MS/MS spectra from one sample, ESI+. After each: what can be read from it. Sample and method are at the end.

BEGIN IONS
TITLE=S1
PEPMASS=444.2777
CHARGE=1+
81.070 36
86.006 67 C3H4NS+
93.070 36
107.085 51 C8H11+
126.055 36
132.011 386 C4H6NO2S+
135.081 37
141.073 40 C8H13S+
184.116 59 C10H18NS+
187.079 221 C9H15O2S+
230.121 999 C11H20NO2S+
287.131 78 C14H23O4S+
330.173 552 C16H28NO4S+
444.277 73 precursor
END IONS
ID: The ion is best explained as C23H42NO5S+. Eluted at 5.3 min.

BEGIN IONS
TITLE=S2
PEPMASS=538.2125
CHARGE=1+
71.049 588 C4H7O+
83.049 105 C5H7O+
84.045 89 C4H6NO+
85.028 999 C4H5O2+
111.044 165 C6H7O2+
126.055 177 C6H8NO2+
127.039 101 C6H7O3+
129.055 535 C6H9O3+
138.055 285 C7H8NO2+
168.065 113 C8H10NO3+
171.065 430 C8H11O4+
189.076 331 C8H13O5+
204.087 217 C8H14NO5+
326.305 88
END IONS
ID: Ion formula C22H36NO14+; adduct and structure open. Likely class: Organooxygen compounds. Eluted at 5.3 min.

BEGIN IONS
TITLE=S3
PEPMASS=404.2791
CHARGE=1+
51.944 6
81.070 8
87.044 80 C4H7O2+
95.086 9
121.101 7
244.205 9
272.201 259 C18H26NO+
290.212 26 C18H28NO2+
312.196 16
318.243 165 C20H32NO2+
358.238 9
376.249 23 C22H34NO4+
386.117 10
404.280 999 precursor
END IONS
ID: C24H38NO4+; most likely C24H37NO4 as [M+H]+. No structure assigned. Eluted at 5.1 min.

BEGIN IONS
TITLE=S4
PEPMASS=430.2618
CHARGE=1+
81.070 29
84.081 28
86.006 36
107.085 30
109.101 23
132.011 281 C4H6NO2S+
184.115 45 C10H18NS+
187.079 188 C9H15O2S+
230.121 999 C11H20NO2S+
273.116 21
316.158 93 C15H26NO4S+
430.263 27 precursor
END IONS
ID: C22H40NO5S+ fits the precursor and fragments; [M+H]+ of C22H39NO5S. Structure not assigned. Eluted at 5.1 min.

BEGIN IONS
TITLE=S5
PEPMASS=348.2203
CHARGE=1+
69.070 573 C5H9+
81.070 306 C6H9+
83.086 367 C6H11+
95.086 338 C7H11+
97.101 424 C7H13+
109.101 302 C8H13+
121.101 347 C9H13+
135.117 433 C10H15+
139.112 304 C9H15O+
191.179 895 C14H23+
199.152 360 C12H23S+
209.190 999 C14H25O+
331.193 572 C17H31O4S+
348.219 328 precursor
END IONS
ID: Ion formula C17H34NO4S+; adduct and structure open. Eluted at 5.3 min.

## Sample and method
Source given for the study: environmental samples
Acquired on: Q Exactive
Preparation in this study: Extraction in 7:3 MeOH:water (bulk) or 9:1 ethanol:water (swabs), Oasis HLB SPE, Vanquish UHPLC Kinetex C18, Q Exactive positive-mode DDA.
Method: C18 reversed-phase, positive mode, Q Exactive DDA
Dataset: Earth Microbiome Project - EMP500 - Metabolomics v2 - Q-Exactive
